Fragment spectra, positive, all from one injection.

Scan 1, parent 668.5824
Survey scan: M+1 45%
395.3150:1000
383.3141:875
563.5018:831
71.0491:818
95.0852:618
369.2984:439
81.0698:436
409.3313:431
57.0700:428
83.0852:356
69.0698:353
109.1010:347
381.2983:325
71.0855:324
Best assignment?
Ion C40H78NO6+, likely [M+NH4]+ of C40H74O6; structure open. Class: Glycerolipids. Retention time: 1337 s. CE 30.
Peak assignments: 563.5018 = C36H67O4+; 409.3313 = C25H45O4+; 395.3150 = C24H43O4+; 383.3141 = C23H43O4+; 381.2983 = C23H41O4+; 369.2984 = C22H41O4+; 109.1010 = C8H13+; 95.0852 = C7H11+; 83.0852 = C6H11+; 81.0698 = C6H9+; 71.0855 = C5H11+; 71.0491 = C4H7O+; 69.0698 = C5H9+; 57.0700 = C4H9+

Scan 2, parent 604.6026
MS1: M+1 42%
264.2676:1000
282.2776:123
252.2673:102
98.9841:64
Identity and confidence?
Head-group and chain ions give ceramide: Cer 18:1;O2/22:0, C40H79NO3, [M+H-H2O]+. Retention time: 1344 s. CE 30.
Peak assignments: 282.2776 = C18H36NO+; 264.2676 = C18H34N+; 252.2673 = C17H34N+

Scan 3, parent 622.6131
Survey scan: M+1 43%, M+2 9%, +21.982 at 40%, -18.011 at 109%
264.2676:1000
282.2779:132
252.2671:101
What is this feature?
Fragments are those of a ceramide. Mass fits Cer 18:1;O2/22:0, C40H79NO3, as [M+H]+. Retention time: 1345 s. CE 30.
Peak assignments: 282.2779 = C18H36NO+; 264.2676 = C18H34N+; 252.2671 = C17H34N+

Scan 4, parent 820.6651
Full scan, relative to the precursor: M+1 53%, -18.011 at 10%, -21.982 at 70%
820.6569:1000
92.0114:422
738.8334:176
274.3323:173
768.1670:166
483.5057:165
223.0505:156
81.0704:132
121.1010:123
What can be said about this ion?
No confident match or formula. Retention time: 1331 s. CE 30.

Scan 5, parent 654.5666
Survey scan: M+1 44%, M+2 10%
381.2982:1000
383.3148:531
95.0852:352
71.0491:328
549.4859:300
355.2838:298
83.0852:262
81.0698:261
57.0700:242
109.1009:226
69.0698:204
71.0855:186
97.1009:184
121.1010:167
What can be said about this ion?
Ion C39H76NO6+, likely [M+NH4]+ of C39H72O6; structure open. Class: Glycerolipids. Retention time: 1322 s. CE 30.
Peak assignments: 549.4859 = C35H65O4+; 383.3148 = C23H43O4+; 381.2982 = C23H41O4+; 355.2838 = C21H39O4+; 121.1010 = C9H13+; 109.1009 = C8H13+; 97.1009 = C7H13+; 95.0852 = C7H11+; 83.0852 = C6H11+; 81.0698 = C6H9+; 71.0855 = C5H11+; 71.0491 = C4H7O+; 69.0698 = C5H9+; 57.0700 = C4H9+

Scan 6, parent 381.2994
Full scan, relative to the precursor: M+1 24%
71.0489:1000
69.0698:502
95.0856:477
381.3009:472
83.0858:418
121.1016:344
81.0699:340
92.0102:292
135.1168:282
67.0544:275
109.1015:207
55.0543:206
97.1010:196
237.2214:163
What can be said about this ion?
The ion is C23H41O4+. Possibly formed in the source. Retention time: 1317 s. CE 30.
Peak assignments: 381.3009 = precursor; 237.2214 = C16H29O+; 135.1168 = C10H15+; 121.1016 = C9H13+; 109.1015 = C8H13+; 97.1010 = C7H13+; 95.0856 = C7H11+; 83.0858 = C6H11+; 81.0699 = C6H9+; 71.0489 = C4H7O+; 69.0698 = C5H9+; 67.0544 = C5H7+; 55.0543 = C4H7+

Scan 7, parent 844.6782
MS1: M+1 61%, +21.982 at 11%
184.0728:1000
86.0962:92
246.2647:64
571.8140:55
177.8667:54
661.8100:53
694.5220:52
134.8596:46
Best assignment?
PC 40:1, C48H94NO8P, [M+H]+; phosphatidylcholine by its class-specific fragments. Only the total of carbons and double bonds is known. Retention time: 1337 s. CE 30.
Peak assignments: 184.0728 = C5H15NO4P+; 86.0962 = C5H12N+

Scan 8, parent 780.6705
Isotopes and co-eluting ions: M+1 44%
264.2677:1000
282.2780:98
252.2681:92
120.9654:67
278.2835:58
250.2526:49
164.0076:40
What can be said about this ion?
Ion C47H90NO7+, likely [M+H-H2O]+ of C47H91NO8; structure open. Class: Sphingolipids. Retention time: 1325 s. CE 30.
Peak assignments: 282.2780 = C18H36NO+; 278.2835 = C19H36N+; 264.2677 = C18H34N+; 252.2681 = C17H34N+; 250.2526 = C17H32N+

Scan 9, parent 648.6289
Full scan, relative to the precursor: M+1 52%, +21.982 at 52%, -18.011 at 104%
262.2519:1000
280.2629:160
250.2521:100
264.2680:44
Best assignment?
Ion C42H82NO3+, likely [M+H]+ of C42H81NO3; structure open. Retention time: 1352 s. CE 30.
Peak assignments: 280.2629 = C18H34NO+; 264.2680 = C18H34N+; 262.2519 = C18H32N+; 250.2521 = C17H32N+

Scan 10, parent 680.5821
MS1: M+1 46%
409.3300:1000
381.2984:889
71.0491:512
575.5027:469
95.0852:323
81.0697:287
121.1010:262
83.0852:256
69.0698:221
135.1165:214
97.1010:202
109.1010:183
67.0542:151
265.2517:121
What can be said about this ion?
Tentative composition C41H78NO6+. Retention time: 1318 s. CE 30.
Peak assignments: 575.5027 = C37H67O4+; 409.3300 = C25H45O4+; 381.2984 = C23H41O4+; 265.2517 = C18H33O+; 135.1165 = C10H15+; 121.1010 = C9H13+; 109.1010 = C8H13+; 97.1010 = C7H13+; 95.0852 = C7H11+; 83.0852 = C6H11+; 81.0697 = C6H9+; 71.0491 = C4H7O+; 69.0698 = C5H9+; 67.0542 = C5H7+

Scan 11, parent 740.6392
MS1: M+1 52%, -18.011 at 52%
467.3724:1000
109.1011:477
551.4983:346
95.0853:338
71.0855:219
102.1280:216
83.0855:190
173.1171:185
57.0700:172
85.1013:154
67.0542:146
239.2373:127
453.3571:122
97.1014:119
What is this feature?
The ion is C44H86NO7+. Class: Glycerolipids. Retention time: 1322 s. CE 30.
Peak assignments: 467.3724 = C28H51O5+; 453.3571 = C27H49O5+; 239.2373 = C16H31O+; 173.1171 = C9H17O3+; 109.1011 = C8H13+; 97.1014 = C7H13+; 95.0853 = C7H11+; 85.1013 = C6H13+; 83.0855 = C6H11+; 71.0855 = C5H11+; 67.0542 = C5H7+; 57.0700 = C4H9+

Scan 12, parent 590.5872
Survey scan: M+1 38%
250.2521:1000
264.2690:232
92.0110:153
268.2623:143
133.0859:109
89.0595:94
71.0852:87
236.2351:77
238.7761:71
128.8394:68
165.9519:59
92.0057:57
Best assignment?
Ion C39H76NO2+, likely [M+H-H2O]+ of C39H77NO3; structure open. Retention time: 1330 s. CE 30.
Peak assignments: 268.2623 = C17H34NO+; 250.2521 = C17H32N+; 71.0852 = C5H11+

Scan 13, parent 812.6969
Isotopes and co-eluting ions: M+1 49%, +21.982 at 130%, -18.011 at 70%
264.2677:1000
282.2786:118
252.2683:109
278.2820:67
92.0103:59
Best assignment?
[M+H]+ of HexCer 18:1;O2/24:0, C48H93NO8 (rule-based lipid annotation). Double-bond positions are not determined. Retention time: 1342 s. CE 30.
Peak assignments: 282.2786 = C18H36NO+; 264.2677 = C18H34N+; 252.2683 = C17H34N+

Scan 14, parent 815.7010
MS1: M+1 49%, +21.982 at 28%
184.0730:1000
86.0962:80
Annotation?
SM 42:1;O2, C47H95N2O6P, [M+H]+; sphingomyelin by its class-specific fragments. Only the total of carbons and double bonds is known. Retention time: 1335 s. CE 30.
Peak assignments: 184.0730 = C5H15NO4P+; 86.0962 = C5H12N+

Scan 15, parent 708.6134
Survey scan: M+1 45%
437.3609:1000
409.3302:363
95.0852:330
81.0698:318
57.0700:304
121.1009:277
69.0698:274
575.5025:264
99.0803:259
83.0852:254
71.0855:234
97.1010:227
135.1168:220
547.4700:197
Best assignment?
Level 3: TG 40:2 | C43H78O6 | [M+NH4]+. Retention time: 1345 s. CE 30.
Peak assignments: 575.5025 = C37H67O4+; 547.4700 = C35H63O4+; 437.3609 = C27H49O4+; 409.3302 = C25H45O4+; 135.1168 = C10H15+; 121.1009 = C9H13+; 99.0803 = C6H11O+; 97.1010 = C7H13+; 95.0852 = C7H11+; 83.0852 = C6H11+; 81.0698 = C6H9+; 71.0855 = C5H11+; 69.0698 = C5H9+; 57.0700 = C4H9+

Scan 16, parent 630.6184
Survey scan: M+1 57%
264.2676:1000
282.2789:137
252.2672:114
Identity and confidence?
Head-group and chain ions give ceramide: Cer 18:1;O2/24:1, C42H81NO3, [M+H-H2O]+. Double-bond positions are not determined. Retention time: 1337 s. CE 30.
Peak assignments: 282.2789 = C18H36NO+; 264.2676 = C18H34N+; 252.2672 = C17H34N+

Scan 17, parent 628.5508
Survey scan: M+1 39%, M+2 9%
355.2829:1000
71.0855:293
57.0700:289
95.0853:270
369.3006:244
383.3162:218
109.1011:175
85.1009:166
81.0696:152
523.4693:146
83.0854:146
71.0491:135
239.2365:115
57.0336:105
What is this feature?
Ion C37H74NO6+, likely [M+NH4]+ of C37H70O6; structure open. Class: Glycerolipids. Retention time: 1322 s. CE 30.
Peak assignments: 523.4693 = C33H63O4+; 355.2829 = C21H39O4+; 239.2365 = C16H31O+; 109.1011 = C8H13+; 95.0853 = C7H11+; 85.1009 = C6H13+; 83.0854 = C6H11+; 81.0696 = C6H9+; 71.0855 = C5H11+; 71.0491 = C4H7O+; 57.0700 = C4H9+; 57.0336 = C3H5O+

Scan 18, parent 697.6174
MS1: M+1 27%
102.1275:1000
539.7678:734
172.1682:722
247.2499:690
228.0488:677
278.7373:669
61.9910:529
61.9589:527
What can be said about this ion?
No confident match or formula. Retention time: 1333 s. CE 30.

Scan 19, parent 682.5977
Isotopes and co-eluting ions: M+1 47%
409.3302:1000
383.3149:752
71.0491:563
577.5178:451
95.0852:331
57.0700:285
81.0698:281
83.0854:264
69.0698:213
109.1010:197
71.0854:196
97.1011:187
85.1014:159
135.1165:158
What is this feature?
Ion C41H80NO6+, likely [M+NH4]+ of C41H76O6; structure open. Class: Glycerolipids. Retention time: 1356 s. CE 30.
Peak assignments: 577.5178 = C37H69O4+; 409.3302 = C25H45O4+; 383.3149 = C23H43O4+; 135.1165 = C10H15+; 109.1010 = C8H13+; 97.1011 = C7H13+; 95.0852 = C7H11+; 85.1014 = C6H13+; 83.0854 = C6H11+; 81.0698 = C6H9+; 71.0854 = C5H11+; 71.0491 = C4H7O+; 69.0698 = C5H9+; 57.0700 = C4H9+

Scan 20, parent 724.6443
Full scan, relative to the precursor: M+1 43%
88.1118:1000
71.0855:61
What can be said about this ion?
Formula only (level 4): ion C44H86NO6+; adduct uncertain. Retention time: 1316 s. CE 30.
Peak assignments: 71.0855 = C5H11+

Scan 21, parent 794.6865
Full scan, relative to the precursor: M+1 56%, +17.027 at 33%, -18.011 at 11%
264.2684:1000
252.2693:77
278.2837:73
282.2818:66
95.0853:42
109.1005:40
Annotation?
Ion C48H92NO7+, likely [M+H-H2O]+ of C48H93NO8; structure open. Class: Sphingolipids. Retention time: 1342 s. CE 30.
Peak assignments: 278.2837 = C19H36N+; 264.2684 = C18H34N+; 109.1005 = C8H13+; 95.0853 = C7H11+

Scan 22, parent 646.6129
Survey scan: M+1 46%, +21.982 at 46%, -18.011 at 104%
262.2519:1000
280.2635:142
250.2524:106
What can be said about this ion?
Ion C42H80NO3+, likely [M+H]+ of C42H79NO3; structure open. Class: Fatty Acyls. Retention time: 1306 s. CE 30.
Peak assignments: 280.2635 = C18H34NO+; 262.2519 = C18H32N+; 250.2524 = C17H32N+

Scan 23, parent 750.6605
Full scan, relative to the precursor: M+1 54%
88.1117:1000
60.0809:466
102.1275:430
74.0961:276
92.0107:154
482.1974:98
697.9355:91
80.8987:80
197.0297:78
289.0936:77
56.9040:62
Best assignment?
Level 4: C46H88NO6+. Retention time: 1341 s. CE 30.

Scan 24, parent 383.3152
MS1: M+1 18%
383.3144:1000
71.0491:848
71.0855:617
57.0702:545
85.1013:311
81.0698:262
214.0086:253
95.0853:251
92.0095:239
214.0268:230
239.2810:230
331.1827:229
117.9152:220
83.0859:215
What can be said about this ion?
The ion is C23H43O4+. Class: Glycerolipids. Possibly formed in the source. Retention time: 1355 s. CE 30.
Peak assignments: 383.3144 = precursor; 95.0853 = C7H11+; 85.1013 = C6H13+; 83.0859 = C6H11+; 81.0698 = C6H9+; 71.0855 = C5H11+; 71.0491 = C4H7O+; 57.0702 = C4H9+

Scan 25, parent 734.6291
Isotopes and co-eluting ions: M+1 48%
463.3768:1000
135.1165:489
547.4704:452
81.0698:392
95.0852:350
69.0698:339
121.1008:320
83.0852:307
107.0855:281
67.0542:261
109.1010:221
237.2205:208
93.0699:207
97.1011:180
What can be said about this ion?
triacylglycerol; TG 42:3; C45H80O6; [M+NH4]+. Only the total of carbons and double bonds is known. Retention time: 1349 s. CE 30.
Peak assignments: 547.4704 = C35H63O4+; 463.3768 = C29H51O4+; 237.2205 = C16H29O+; 135.1165 = C10H15+; 121.1008 = C9H13+; 109.1010 = C8H13+; 107.0855 = C8H11+; 97.1011 = C7H13+; 95.0852 = C7H11+; 93.0699 = C7H9+; 83.0852 = C6H11+; 81.0698 = C6H9+; 69.0698 = C5H9+; 67.0542 = C5H7+

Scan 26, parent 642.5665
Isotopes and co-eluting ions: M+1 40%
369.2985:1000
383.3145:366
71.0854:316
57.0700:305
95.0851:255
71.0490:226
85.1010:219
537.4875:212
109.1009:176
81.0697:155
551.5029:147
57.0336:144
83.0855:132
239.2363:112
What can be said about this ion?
Ion C38H76NO6+, likely [M+NH4]+ of C38H72O6; structure open. Class: Glycerolipids. Retention time: 1341 s. CE 30.
Peak assignments: 551.5029 = C35H67O4+ loss of C3H9NO2; 537.4875 = C34H65O4+; 383.3145 = C23H43O4+; 369.2985 = C22H41O4+; 239.2363 = C16H31O+; 109.1009 = C8H13+; 95.0851 = C7H11+; 85.1010 = C6H13+; 83.0855 = C6H11+; 81.0697 = C6H9+; 71.0854 = C5H11+; 71.0490 = C4H7O+; 57.0700 = C4H9+; 57.0336 = C3H5O+

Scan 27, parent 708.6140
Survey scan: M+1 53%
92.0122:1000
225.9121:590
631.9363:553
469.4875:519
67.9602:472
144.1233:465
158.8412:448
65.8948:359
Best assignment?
Unassigned. Retention time: 1320 s. CE 30.

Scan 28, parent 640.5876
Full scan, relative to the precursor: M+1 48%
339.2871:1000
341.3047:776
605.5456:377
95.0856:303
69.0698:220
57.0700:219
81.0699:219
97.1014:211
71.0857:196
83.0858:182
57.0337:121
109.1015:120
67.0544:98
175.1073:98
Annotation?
Lipid: DG 18:0_18:1 (C39H74O5, [M+NH4]+). Chain lengths come from the fragments; sn-positions and double-bond positions are open. Retention time: 1339 s. CE 30.
Peak assignments: 341.3047 = C21H41O3+; 109.1015 = C8H13+; 97.1014 = C7H13+; 95.0856 = C7H11+; 83.0858 = C6H11+; 81.0699 = C6H9+; 71.0857 = C5H11+; 69.0698 = C5H9+; 67.0544 = C5H7+; 57.0700 = C4H9+; 57.0337 = C3H5O+

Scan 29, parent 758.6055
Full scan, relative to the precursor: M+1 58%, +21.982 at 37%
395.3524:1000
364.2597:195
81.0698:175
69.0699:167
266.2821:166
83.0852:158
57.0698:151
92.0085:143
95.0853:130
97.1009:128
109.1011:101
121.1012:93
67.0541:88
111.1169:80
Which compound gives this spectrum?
Ion C43H85NO7P+, likely [M+H]+ of C43H84NO7P; structure open. Class: Glycerophospholipids. Retention time: 1323 s. CE 30.
Peak assignments: 395.3524 = C25H47O3+; 364.2597 = C18H39NO4P+; 121.1012 = C9H13+; 111.1169 = C8H15+; 109.1011 = C8H13+; 97.1009 = C7H13+; 95.0853 = C7H11+; 83.0852 = C6H11+; 81.0698 = C6H9+; 69.0699 = C5H9+; 67.0541 = C5H7+; 57.0698 = C4H9+

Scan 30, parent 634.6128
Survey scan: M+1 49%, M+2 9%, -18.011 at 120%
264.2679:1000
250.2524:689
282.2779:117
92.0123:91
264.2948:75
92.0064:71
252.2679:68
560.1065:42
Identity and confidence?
Fragments are those of a ceramide. Mass fits Cer 41:2;O2, C41H79NO3, as [M+H]+. Only the total of carbons and double bonds is known. Retention time: 1321 s. CE 30.
Peak assignments: 282.2779 = C18H36NO+; 264.2679 = C18H34N+; 252.2679 = C17H34N+; 250.2524 = C17H32N+

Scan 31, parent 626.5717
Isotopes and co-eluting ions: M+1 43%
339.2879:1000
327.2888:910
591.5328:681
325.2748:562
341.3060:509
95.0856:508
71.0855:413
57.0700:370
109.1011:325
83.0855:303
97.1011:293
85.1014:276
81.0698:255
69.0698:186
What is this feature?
The ion is C38H76NO5+. Class: Glycerolipids. Retention time: 1319 s. CE 30.
Peak assignments: 591.5328 = C38H71O4+ loss of H2O + NH3; 341.3060 = C24H39N+•; 339.2879 = C21H39O3+; 327.2888 = C20H39O3+; 325.2748 = C23H35N+•; 109.1011 = C8H13+; 97.1011 = C7H13+; 95.0856 = C7H11+; 85.1014 = C6H13+; 83.0855 = C6H11+; 81.0698 = C6H9+; 71.0855 = C5H11+; 69.0698 = C5H9+; 57.0700 = C4H9+

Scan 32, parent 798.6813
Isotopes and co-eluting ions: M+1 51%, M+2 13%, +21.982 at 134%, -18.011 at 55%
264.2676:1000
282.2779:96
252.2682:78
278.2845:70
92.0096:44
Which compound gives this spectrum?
[M+H]+ of HexCer 18:1;O2/23:0, C47H91NO8 (rule-based lipid annotation). Double-bond positions are not determined. Retention time: 1325 s. CE 30.
Peak assignments: 282.2779 = C18H36NO+; 278.2845 = C19H36N+; 264.2676 = C18H34N+; 252.2682 = C17H34N+

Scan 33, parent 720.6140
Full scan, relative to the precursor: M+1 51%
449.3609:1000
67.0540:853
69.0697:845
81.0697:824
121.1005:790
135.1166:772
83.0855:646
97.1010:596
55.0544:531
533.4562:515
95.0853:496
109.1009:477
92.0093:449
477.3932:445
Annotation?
Tentative composition C44H82NO6+. Retention time: 1331 s. CE 30.
Peak assignments: 533.4562 = C34H61O4+; 477.3932 = C30H53O4+; 449.3609 = C28H49O4+; 135.1166 = C10H15+; 121.1005 = C9H13+; 109.1009 = C8H13+; 97.1010 = C7H13+; 95.0853 = C7H11+; 83.0855 = C6H11+; 81.0697 = C6H9+; 69.0697 = C5H9+; 67.0540 = C5H7+; 55.0544 = C4H7+

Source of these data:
Organism: Mus musculus
Mass spectrometer: Thermo Q Exactive Orbitrap
Run details: dose: 100 uM; treatment: odd-chain fatty acid mix (FA 15:0, FA 17:0); strain: 3T3-L1; time: 96 h; material: differentiated adipocytes (cultured cells); genotype: wild type
Dataset: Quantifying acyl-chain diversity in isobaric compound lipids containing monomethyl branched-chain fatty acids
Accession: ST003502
